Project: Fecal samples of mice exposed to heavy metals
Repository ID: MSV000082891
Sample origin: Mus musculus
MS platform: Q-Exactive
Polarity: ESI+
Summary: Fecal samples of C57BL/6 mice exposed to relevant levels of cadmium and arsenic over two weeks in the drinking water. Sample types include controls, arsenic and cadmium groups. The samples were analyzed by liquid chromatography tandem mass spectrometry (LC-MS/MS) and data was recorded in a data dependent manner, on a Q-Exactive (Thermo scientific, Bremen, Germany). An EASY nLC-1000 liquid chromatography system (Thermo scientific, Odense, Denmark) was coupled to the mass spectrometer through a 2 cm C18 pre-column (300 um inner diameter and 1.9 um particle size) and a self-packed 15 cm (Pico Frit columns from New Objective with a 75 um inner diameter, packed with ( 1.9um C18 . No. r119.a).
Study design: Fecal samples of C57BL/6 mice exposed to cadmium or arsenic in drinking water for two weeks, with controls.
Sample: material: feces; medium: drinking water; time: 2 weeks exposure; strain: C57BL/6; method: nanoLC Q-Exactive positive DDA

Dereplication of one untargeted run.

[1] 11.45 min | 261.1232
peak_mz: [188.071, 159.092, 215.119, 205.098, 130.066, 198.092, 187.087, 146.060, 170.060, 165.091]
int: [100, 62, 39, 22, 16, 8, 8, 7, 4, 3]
ann: ["C11H10NO2+ (C3H7NO lost)", "C10H11N2+", "C13H15N2O+ (CH2O2 lost)", "C11H13N2O2+ (C3H4O lost)", "C9H8N+", "C13H12NO+ (CH5NO2 lost)", "C11H11N2O+ (C3H6O2 lost)", "C9H8NO+", null, null]
Annotation: C14H17N2O3+; most likely C14H16N2O3 as [M+H]+. No structure assigned. Likely class: Carboxylic acids and derivatives.

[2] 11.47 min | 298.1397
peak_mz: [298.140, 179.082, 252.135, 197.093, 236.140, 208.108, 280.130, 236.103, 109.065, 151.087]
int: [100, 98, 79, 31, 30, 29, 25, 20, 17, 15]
ann: ["C13H20N3O5+ precursor", "C9H11N2O2+", "C12H18N3O3+ (CH2O2 lost)", "C9H13N2O3+", "C12H18N3O2+ (CH2O3 lost)", "C10H14N3O2+ (C3H6O3 lost)", "C13H18N3O4+ (H2O lost)", "C11H14N3O3+ (C2H6O2 lost)", "C7H9O+", "C8H11N2O+"]
Annotation: C13H20N3O5+; most likely C13H19N3O5 as [M+H]+. No structure assigned. Likely class: Carboxylic acids and derivatives.

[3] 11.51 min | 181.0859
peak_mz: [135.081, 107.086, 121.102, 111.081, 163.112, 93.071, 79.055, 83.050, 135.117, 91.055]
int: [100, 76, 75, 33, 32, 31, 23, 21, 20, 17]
ann: ["C9H11O+ (CH2O2 lost)", "C8H11+ (C2H2O3 lost)", null, "C7H11O+ (C3H2O2 lost)", null, "C7H9+ (C3H4O3 lost)", "C6H7+", "C5H7O+ (C5H6O2 lost)", null, "C7H7+ (C3H6O3 lost)"]
Annotation: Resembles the [M+H]+ spectrum of 2-(hydroxymethyl)benzoic acid (O=C(O)c1ccccc1CO, m/z 153.0546); the precursor differs by +C2H4. So [M+H]+ of C10H12O3. The scaffold is a hypothesis.

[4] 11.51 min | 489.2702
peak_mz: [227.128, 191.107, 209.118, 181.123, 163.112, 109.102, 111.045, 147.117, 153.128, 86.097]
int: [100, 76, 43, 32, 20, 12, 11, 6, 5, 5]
ann: ["C12H19O4+", "C12H15O2+", "C12H17O3+", "C11H17O2+", "C11H15O+", "C8H13+", "C6H7O2+", "C11H15+", "C10H17O+", null]
Annotation: Composition C24H41O10+; not identified further.

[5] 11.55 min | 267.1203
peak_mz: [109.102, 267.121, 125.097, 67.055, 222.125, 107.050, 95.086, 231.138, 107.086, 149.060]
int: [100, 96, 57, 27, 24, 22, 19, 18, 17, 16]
ann: ["C8H13+", "C12H20NaO5+ precursor", "C8H13O+", "C5H7+", null, "C7H7O+", "C7H11+", null, "C8H11+", "C9H9O2+"]
Annotation: Composition C12H20NaO5+; not identified further. This ion alone may not settle the call.

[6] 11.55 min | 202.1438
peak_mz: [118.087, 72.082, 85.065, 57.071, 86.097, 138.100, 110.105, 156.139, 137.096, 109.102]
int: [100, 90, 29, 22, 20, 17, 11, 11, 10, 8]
ann: ["C5H12NO2+ (C5H8O lost)", "C4H10N+", "C5H9O+", "C4H9+", "C5H12N+", null, null, "C9H18NO+ (CH2O2 lost)", null, "C8H13+ (C2H7NO3 lost)"]
Annotation: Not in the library, but it fragments like a known compound (CCCCCCCCC(=O)NC(CCC)C(=O)O) offset by -56.0626 = -C4H8. Ion C10H20NO3+, neutral C10H19NO3. Most simply C4H8 fewer (shorter chain), position undetermined. The link is tentative.

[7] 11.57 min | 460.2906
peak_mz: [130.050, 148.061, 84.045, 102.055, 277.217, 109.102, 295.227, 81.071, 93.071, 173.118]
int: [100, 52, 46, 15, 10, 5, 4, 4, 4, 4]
ann: ["C5H8NO3+", "C5H10NO4+", "C4H6NO+", "C4H8NO2+", "C18H29O2+", "C8H13+", "C18H31O3+", "C6H9+", "C7H9+", null]
Annotation: C23H42NO8+; most likely C23H41NO8 as [M+H]+. No structure assigned. Likely class: Carboxylic acids and derivatives.

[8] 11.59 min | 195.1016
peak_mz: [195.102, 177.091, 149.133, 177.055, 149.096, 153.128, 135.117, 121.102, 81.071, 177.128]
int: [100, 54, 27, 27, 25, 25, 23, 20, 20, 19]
ann: ["C11H15O3+ precursor", "C11H13O2+ (H2O lost)", null, null, "C10H13O+ (CH2O2 lost)", null, null, "C9H13+ (C2H2O3 lost)", "C6H9+", null]
Annotation: Composition C11H15O3+; not identified further.

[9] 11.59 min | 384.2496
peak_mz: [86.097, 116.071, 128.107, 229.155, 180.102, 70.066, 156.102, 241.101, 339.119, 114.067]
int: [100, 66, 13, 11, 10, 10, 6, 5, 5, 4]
ann: ["C5H12N+", "C5H10NO2+", "C7H14NO+", "C11H21N2O3+", "C10H14NO2+", "C4H8N+", "C8H14NO2+", null, null, "C4H8N3O+"]
Annotation: C19H34N3O5+; most likely C19H33N3O5 as [M+H]+. No structure assigned. Likely class: Carboxylic acids and derivatives.
Structure candidates for C19H33N3O5 [M+H]+, most likely first: CCC(C)C(NC(C)=O)C(=O)NC(C(=O)N1CCCC1C(=O)O)C(C)CC (in silico): 6%; CCC(C)C(NC(C)=O)C(=O)NC(CC(C)C)C(=O)N1CCCC1C(=O)O (in silico): 5%; none of these: 89%

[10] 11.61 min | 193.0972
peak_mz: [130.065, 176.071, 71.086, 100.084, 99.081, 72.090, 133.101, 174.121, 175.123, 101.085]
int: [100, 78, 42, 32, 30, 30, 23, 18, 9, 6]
ann: ["C9H8N+ (CH5NO2 lost)", "C10H10NO2+ (NH3 lost)", null, null, "C6H11O+ (C4H2N2O lost)", null, null, null, null, null]
Annotation: Composition C10H13N2O2+; not identified further.
Structure candidates for C10H9NO2 [M+NH4]+, most likely first: Indole-3-acetic acid, O=C(O)Cc1c[nH]c2ccccc12: 49%; none of these: 51%

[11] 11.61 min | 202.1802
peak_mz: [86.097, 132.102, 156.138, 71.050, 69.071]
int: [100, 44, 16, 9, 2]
ann: ["C5H12N+", "C6H14NO2+ (C5H10 lost)", "C9H18NO+ (C2H6O lost)", "C4H7O+", null]
Annotation: C11H24NO2+; most likely C11H23NO2 as [M+H]+. No structure assigned. Likely class: Carboxylic acids and derivatives.

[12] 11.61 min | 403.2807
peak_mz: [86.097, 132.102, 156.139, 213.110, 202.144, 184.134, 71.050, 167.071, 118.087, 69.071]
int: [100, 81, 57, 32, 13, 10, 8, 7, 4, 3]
ann: ["C5H12N+", "C6H14NO2+", "C9H18NO+", "C6H17N2O6+", "C10H20NO3+", "C10H18NO2+", "C4H7O+", "C9H11O3+", null, null]
Annotation: Composition C20H39N2O6+; not identified further. Likely class: Carboxylic acids and derivatives.
Structure candidates for C10H19NO3 [2M+H]+, most likely first: C4:0 N-Acyl Leucine, CCCC(=O)NC(CC(C)C)C(=O)O: 21%; N-butyryl-isoleucine, CCCC(=O)NC(C(=O)O)C(C)CC: 14%; 2-(butanoylamino)hexanoic acid, CCCCC(NC(=O)CCC)C(=O)O: 6%; none of these: 59%

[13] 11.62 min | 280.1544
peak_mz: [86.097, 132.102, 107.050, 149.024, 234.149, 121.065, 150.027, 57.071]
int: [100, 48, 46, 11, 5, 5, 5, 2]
ann: ["C5H12N+", "C6H14NO2+", "C7H7O+", "C8H5O3+", "C14H20NO2+ (CH2O2 lost)", "C8H9O+", null, null]
Annotation: Composition C15H22NO4+; not identified further. Likely class: Carboxylic acids and derivatives.

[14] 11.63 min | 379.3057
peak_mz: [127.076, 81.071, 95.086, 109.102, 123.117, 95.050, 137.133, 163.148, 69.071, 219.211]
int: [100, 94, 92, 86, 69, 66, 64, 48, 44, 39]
ann: ["C7H11O2+", "C6H9+", "C7H11+", "C8H13+", "C9H15+", "C6H7O+", "C10H17+", "C12H19+", "C5H9+", null]
Annotation: Composition C20H43O6+; not identified further. This ion alone may not settle the call.

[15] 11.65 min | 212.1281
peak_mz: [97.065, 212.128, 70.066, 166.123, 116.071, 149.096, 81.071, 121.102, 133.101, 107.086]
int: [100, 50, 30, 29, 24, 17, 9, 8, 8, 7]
ann: ["C6H9O+", "C11H18NO3+ precursor", "C4H8N+", "C10H16NO+ (CH2O2 lost)", "C5H10NO2+ (C6H8O lost)", "C10H13O+ (CH5NO2 lost)", "C6H9+", "C9H13+ (C2H5NO3 lost)", "C10H13+ (CH5NO3 lost)", "C8H11+"]
Annotation: C11H18NO3+; most likely C11H17NO3 as [M+H]+. No structure assigned. Likely class: Carboxylic acids and derivatives.
Structure candidates for C11H17NO3 [M+H]+, most likely first: CCCC=CC(=O)N1CCCC1C(=O)O (in silico): 8%; 1-[(E)-4-methylpent-2-enoyl]pyrrolidine-2-carboxylic acid, CC(C)C=CC(=O)N1CCCC1C(=O)O: 3%; none of these: 89%

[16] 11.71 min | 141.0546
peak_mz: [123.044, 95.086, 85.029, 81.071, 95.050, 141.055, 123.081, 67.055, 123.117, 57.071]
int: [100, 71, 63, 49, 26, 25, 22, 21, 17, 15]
ann: ["C7H7O2+ (H2O lost)", null, "C4H5O2+ (C3H4O lost)", null, "C6H7O+ (CH2O2 lost)", "C7H9O3+ precursor", null, "C5H7+ (C2H2O3 lost)", null, "C4H9+ (C3O3 lost)"]
Annotation: Composition C7H9O3+; not identified further.

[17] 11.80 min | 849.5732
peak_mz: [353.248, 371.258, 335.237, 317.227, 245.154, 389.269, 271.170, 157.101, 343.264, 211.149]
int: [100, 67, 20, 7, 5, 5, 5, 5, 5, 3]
ann: ["C24H33O2+", "C24H35O3+", "C24H31O+", "C24H29+", "C16H21O2+", "C24H37O4+", "C18H23O2+", "C12H13+", "C23H35O2+", null]
Annotation: Composition C48H81O12+; not identified further. Likely class: Steroids and steroid derivatives.
Structure candidates for C24H40O6 [2M+H]+, most likely first: CC(CCC(=O)O)C1CCC2C3C(O)C(O)C4CC(O)CCC4(C)C3CC(O)C12C: 30%; 1beta-Hydroxycholic acid, CC(CCC(=O)O)C1CCC2C3C(O)CC4CC(O)CC(O)C4(C)C3CC(O)C12C: 7%; 2b-Hydroxycholate, CC(CCC(=O)O)C1CCC2C3C(O)CC4CC(O)C(O)CC4(C)C3CC(O)C12C: 6%; CC(CCC(=O)O)C1CCC2C3C(O)CC4(O)CC(O)CCC4(C)C3CC(O)C12C: 4%; none of these: 53%

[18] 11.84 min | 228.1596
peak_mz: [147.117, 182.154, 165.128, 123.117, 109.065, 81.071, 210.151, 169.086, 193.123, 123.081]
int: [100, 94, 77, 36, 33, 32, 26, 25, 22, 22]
ann: ["C11H15+ (CH7NO3 lost)", "C11H20NO+ (CH2O2 lost)", "C11H17O+ (CH5NO2 lost)", "C9H15+", "C7H9O+", "C6H9+", "C12H20NO2+ (H2O lost)", "C9H13O3+ (C3H9N lost)", "C12H17O2+ (H2O + NH3 lost)", "C8H11O+"]
Annotation: C12H22NO3+; most likely C12H21NO3 as [M+H]+. No structure assigned.

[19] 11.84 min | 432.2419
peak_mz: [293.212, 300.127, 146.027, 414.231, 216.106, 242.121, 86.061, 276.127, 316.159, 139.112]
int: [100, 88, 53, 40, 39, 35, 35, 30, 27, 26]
ann: ["C18H29O3+", "C14H22NO4S+", "C5H8NO2S+", "C21H36NO5S+ (H2O lost)", "C10H18NO2S+", "C12H20NO2S+", "C4H8NO+", "C12H22NO4S+", "C15H26NO4S+", "C9H15O+"]
Annotation: C21H38NO6S+; most likely C21H37NO6S as [M+H]+. No structure assigned.

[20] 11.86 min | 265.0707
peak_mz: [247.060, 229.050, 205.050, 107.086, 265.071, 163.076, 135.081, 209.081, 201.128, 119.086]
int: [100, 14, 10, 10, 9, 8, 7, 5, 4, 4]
ann: ["C13H11O5+ (H2O lost)", "C13H9O4+ (2 H2O lost)", "C11H9O4+ (C2H4O2 lost)", null, "C13H13O6+ precursor", "C10H11O2+", "C9H11O+", "C11H13O4+ (C2O2 lost)", null, null]
Annotation: C13H13O6+; most likely C13H12O6 as [M+H]+. No structure assigned.

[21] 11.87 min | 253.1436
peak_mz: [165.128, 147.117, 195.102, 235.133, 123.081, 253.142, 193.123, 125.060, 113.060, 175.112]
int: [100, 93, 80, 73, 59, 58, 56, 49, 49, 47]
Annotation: No confident match or formula.

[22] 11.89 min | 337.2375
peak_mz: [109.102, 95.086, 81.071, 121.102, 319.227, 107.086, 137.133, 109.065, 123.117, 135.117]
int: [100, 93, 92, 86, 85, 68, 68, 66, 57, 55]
ann: ["C8H13+", "C7H11+", "C6H9+", "C9H13+", "C20H31O3+ (H2O lost)", "C8H11+", null, "C7H9O+", "C9H15+", "C10H15+"]
Annotation: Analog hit: FA 18:2;O3 | [M+H-2H2O]+ | delta +44.0262 | +C2H4O. That gives C20H33O4+. The scaffold is a hypothesis.

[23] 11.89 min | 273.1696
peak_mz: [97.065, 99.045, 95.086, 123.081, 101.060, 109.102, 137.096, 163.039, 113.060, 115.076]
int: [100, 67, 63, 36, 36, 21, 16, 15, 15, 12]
ann: ["C6H9O+", "C5H7O2+", "C7H11+", "C8H11O+", "C5H9O2+", "C8H13+", "C9H13O+", null, "C6H9O2+", "C6H11O2+"]
Annotation: Composition C14H25O5+; not identified further.

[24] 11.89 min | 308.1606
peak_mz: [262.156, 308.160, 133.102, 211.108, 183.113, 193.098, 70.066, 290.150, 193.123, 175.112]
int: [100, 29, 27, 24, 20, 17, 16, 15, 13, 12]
ann: ["C14H20N3O2+ (CH2O2 lost)", "C15H22N3O4+ precursor", "C10H13+", "C10H15N2O3+ (C5H7NO lost)", "C9H15N2O2+", "C10H13N2O2+", "C4H8N+", "C15H20N3O3+ (H2O lost)", "C12H17O2+", "C12H15O+"]
Annotation: C15H22N3O4+; most likely C15H21N3O4 as [M+H]+. No structure assigned.

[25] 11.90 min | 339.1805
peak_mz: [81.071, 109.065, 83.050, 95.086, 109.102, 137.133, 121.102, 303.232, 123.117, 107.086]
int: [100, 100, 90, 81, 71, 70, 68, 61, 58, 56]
ann: ["C6H9+", "C7H9O+", "C5H7O+", "C7H11+", "C8H13+", "C10H17+", "C9H13+", null, "C9H15+", "C8H11+"]
Annotation: Ion formula probably C18H27O6+.

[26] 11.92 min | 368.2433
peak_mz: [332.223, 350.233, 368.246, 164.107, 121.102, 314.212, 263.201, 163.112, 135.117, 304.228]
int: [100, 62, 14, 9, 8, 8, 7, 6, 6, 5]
ann: ["C20H30NO3+ (2 H2O lost)", "C20H32NO4+ (H2O lost)", "C20H34NO5+ precursor", "C10H14NO+", "C9H13+", "C20H28NO2+ (3 H2O lost)", "C17H27O2+", "C11H15O+", "C10H15+", "C19H30NO2+ (CH2O2 + H2O lost)"]
Annotation: C20H34NO5+; most likely C20H33NO5 as [M+H]+. No structure assigned.
Structure candidates for C20H33NO5 [M+H]+, most likely first: CC1C(O)C=CC2CC(C(O)CCCCCCC(O)CC(=O)O)C=CN21 (in silico): 12%; none of these: 88%

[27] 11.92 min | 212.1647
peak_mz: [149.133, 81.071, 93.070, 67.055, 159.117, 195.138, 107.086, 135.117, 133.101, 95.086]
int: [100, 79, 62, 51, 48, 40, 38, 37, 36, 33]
ann: ["C11H17+ (CH5NO2 lost)", "C6H9+", "C7H9+", "C5H7+", "C12H15+ (2 H2O + NH3 lost)", "C12H19O2+ (NH3 lost)", "C8H11+", "C10H15+ (C2H7NO2 lost)", "C10H13+ (C2H9NO2 lost)", "C7H11+"]
Annotation: Composition C12H22NO2+; not identified further.

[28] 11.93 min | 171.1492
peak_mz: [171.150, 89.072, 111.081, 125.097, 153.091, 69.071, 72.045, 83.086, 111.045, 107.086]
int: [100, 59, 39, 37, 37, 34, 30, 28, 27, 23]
ann: ["C9H19N2O+ precursor", "C3H9N2O+ (C6H10 lost)", "C7H11O+ (C2H8N2 lost)", "C8H13O+ (CH6N2 lost)", null, "C5H9+", "C3H6NO+ (C6H13N lost)", "C6H11+ (C3H8N2O lost)", null, "C8H11+ (CH8N2O lost)"]
Annotation: C9H19N2O+; most likely C9H18N2O as [M+H]+. No structure assigned.
Structure candidates for C9H18N2O [M+H]+, most likely first: 3-Cyclohexyl-1,1-dimethylurea, CN(C)C(=O)NC1CCCCC1: 12%; none of these: 88%

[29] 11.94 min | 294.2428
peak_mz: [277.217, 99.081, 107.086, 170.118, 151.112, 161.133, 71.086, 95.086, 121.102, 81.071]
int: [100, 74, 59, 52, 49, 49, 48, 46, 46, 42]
ann: ["C18H29O2+ (NH3 lost)", "C6H11O+", "C8H11+", "C9H16NO2+", "C10H15O+", "C12H17+", "C5H11+", "C7H11+", "C9H13+", "C6H9+"]
Annotation: Composition C18H32NO2+; not identified further.

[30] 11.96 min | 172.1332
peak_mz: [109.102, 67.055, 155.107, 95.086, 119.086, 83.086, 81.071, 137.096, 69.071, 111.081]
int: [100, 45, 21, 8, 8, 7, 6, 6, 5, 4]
ann: ["C8H13+ (CH5NO2 lost)", "C5H7+", "C9H15O2+ (NH3 lost)", "C7H11+ (C2H7NO2 lost)", "C9H11+ (2 H2O + NH3 lost)", "C6H11+ (C3H7NO2 lost)", "C6H9+ (C3H9NO2 lost)", "C9H13O+ (H2O + NH3 lost)", "C5H9+", "C7H11O+ (C2H7NO lost)"]
Annotation: Composition C9H18NO2+; not identified further.
